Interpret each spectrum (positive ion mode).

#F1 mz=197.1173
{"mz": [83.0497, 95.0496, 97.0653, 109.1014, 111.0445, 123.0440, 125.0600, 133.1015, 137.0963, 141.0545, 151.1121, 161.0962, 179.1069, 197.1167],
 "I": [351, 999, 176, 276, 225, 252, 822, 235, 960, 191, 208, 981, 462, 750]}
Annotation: Level 3: related to the [M+H-H2O]+ ion of Dihydrojasmonic Acid, CCCCCC1C(=O)CCC1CC(=O)O, with +O -CH2 (+1.9793 Da). That gives C11H17O3+. The link is tentative. tR 3.8 min.

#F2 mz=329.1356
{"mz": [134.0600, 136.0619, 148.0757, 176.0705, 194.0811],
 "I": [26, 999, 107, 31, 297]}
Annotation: Likely formula C15H16N6O3 ([M+H]+, ion C15H17N6O3+). tR 3.9 min.

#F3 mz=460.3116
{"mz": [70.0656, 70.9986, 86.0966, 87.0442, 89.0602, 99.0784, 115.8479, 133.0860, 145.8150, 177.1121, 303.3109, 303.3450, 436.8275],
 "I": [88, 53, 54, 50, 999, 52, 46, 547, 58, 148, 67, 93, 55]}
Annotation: Likely formula C20H42O10 ([M+NH4]+, ion C20H46NO10+). Class: Organooxygen compounds. tR 4.4 min.
Chance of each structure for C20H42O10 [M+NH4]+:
48% OCCOCCOCCOCCOCCCCOCCOCCOCCOCCO
8% PEG-10EO, CCOCCOCCOCCOCCOCCOCCOCCOCCOCCO
44% not listed

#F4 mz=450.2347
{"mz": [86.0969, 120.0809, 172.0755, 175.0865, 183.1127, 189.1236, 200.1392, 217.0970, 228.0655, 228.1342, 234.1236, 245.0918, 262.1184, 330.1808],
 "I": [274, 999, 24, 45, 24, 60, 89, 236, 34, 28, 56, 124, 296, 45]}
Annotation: Likely formula C21H31N5O6 ([M+H]+, ion C21H32N5O6+). Class: Polypeptides. tR 4.2 min.
Chance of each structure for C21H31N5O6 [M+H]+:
12% CCC(C)C(NC(=O)C(CC(N)=O)NC(=O)C(N)Cc1ccccc1)C(=O)NCC(=O)O (in silico)
88% not listed

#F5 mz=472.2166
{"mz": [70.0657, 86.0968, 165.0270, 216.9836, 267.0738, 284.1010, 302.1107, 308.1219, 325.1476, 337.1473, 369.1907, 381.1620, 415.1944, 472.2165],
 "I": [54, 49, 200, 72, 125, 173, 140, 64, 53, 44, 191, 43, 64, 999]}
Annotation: Likely formula C21H31N5O6 ([M+Na]+, ion C21H31N5NaO6+). This ion alone may not settle the call. tR 4.3 min.

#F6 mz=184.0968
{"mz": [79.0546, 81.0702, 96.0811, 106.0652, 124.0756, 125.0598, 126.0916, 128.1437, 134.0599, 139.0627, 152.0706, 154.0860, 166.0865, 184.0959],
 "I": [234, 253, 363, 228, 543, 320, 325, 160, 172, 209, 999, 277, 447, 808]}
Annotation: Composition C9H14NO3+; not identified further. tR 4.3 min.
Chance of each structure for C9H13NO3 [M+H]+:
48% Ginkgotoxin, COCc1c(CO)cnc(C)c1O
4% 3-acetyl-5-methoxy-4,5-dimethyl-1H-pyrrol-2-one, COC1(C)NC(=O)C(C(C)=O)=C1C
48% not listed

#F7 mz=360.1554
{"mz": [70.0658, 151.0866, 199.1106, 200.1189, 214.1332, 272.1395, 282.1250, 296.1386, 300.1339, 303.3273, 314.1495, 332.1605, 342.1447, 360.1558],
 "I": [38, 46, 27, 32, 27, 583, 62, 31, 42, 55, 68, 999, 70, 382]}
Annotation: Likely formula C18H21N3O5 ([M+H]+, ion C18H22N3O5+). tR 4.6 min.

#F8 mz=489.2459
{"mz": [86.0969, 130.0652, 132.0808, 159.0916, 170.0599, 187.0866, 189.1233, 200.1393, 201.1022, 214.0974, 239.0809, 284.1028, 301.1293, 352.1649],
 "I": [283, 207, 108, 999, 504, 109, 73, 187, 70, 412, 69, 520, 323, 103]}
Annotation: Likely formula C23H32N6O6 ([M+H]+, ion C23H33N6O6+). tR 4.7 min.

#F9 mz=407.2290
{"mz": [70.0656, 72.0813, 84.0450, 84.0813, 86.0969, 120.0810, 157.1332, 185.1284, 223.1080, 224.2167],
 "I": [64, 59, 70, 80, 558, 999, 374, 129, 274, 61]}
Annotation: Likely formula C20H30N4O5 ([M+H]+, ion C20H31N4O5+). tR 4.7 min.
Chance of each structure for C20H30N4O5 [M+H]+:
12% CC(C)CC(NC(=O)C(C)N)C(=O)NC(Cc1ccccc1)C(=O)NCC(=O)O (in silico)
88% not listed

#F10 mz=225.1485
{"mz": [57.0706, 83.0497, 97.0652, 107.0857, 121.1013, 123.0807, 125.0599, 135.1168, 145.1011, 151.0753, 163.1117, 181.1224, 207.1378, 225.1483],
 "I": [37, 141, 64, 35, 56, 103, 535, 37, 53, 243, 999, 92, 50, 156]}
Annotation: Composition C13H21O3+; not identified further. tR 4.2 min.

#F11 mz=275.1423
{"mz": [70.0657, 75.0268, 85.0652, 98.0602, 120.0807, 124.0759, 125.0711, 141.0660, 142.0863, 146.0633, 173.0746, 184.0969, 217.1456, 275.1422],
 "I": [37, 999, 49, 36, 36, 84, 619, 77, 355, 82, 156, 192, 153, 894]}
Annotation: Composition C12H23N2O3S+; not identified further. tR 3.9 min.

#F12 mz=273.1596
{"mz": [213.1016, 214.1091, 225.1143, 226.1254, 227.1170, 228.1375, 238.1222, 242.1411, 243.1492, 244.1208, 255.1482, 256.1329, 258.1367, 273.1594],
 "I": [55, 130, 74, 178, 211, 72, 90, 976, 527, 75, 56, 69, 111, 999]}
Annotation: Likely formula C16H20N2O2 ([M+H]+, ion C16H21N2O2+). tR 4.3 min.

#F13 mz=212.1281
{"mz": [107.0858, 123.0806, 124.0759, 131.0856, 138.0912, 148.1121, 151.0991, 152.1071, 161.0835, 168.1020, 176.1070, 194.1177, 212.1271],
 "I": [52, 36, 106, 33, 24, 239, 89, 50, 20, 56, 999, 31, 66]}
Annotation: Likely formula C11H17NO3 ([M+H]+, ion C11H18NO3+). tR 4.9 min.

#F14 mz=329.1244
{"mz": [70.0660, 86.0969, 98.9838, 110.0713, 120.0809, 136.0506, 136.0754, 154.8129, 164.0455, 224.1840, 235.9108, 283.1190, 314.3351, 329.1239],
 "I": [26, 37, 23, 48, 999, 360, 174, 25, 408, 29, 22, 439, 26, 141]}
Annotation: Best ion formula, uncertain: C16H17N4O4+. tR 3.7 min.

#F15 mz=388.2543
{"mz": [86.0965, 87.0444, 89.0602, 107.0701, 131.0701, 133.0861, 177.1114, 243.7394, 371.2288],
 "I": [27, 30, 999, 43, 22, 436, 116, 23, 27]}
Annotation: Octaethylene glycol, OCCOCCOCCOCCOCCOCCOCCOCCO; C16H34O9, [M+NH4]+. No standard was run. tR 4.0 min.
Chance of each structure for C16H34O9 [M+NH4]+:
91% Octaethylene glycol, OCCOCCOCCOCCOCCOCCOCCOCCO
9% not listed

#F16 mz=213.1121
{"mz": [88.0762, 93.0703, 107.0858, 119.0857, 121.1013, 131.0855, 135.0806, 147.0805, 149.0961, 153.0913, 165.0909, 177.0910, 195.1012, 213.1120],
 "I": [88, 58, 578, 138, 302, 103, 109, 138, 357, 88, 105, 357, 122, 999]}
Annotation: Likely formula C11H16O4 ([M+H]+, ion C11H17O4+). tR 4.4 min.

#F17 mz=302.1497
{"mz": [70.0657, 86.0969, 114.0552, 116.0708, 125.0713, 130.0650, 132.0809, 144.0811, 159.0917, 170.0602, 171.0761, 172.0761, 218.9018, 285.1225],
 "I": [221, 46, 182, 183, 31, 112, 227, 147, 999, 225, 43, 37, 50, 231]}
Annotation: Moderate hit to trp-pro, NC(Cc1c[nH]c2ccccc12)C(=O)N1CCCC1C(=O)O; C16H19N3O3 as [M+H]+. The formula is firmer than the structure. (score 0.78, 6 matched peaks). tR 4.3 min.

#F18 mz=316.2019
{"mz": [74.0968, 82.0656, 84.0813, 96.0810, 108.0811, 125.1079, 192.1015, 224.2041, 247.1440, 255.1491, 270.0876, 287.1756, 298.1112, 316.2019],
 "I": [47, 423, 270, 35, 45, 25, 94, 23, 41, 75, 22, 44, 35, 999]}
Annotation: Likely formula C18H25N3O2 ([M+H]+, ion C18H26N3O2+). tR 4.5 min.

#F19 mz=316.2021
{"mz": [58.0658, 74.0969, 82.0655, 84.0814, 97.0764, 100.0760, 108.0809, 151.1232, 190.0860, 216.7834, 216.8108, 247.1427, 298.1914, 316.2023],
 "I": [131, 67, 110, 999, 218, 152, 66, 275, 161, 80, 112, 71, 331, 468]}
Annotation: Likely formula C18H25N3O2 ([M+H]+, ion C18H26N3O2+). tR 3.6 min.

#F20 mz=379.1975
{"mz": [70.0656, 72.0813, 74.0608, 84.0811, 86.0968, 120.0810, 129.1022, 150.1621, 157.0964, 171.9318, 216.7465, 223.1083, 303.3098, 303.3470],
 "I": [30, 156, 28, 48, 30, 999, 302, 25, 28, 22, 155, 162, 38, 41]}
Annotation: Likely formula C18H26N4O5 ([M+H]+, ion C18H27N4O5+). tR 3.9 min.
Chance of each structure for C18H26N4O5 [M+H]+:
21% CC(C)C(NC(=O)CN)C(=O)NCC(=O)NC(Cc1ccccc1)C(=O)O (in silico)
79% not listed

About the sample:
Organism: Synechococcus elongatus PCC 7942
MS platform: Q Exactive HF
Run details: extract: solid phase extraction; material: culture supernatant; setting: shaking flask culture
Data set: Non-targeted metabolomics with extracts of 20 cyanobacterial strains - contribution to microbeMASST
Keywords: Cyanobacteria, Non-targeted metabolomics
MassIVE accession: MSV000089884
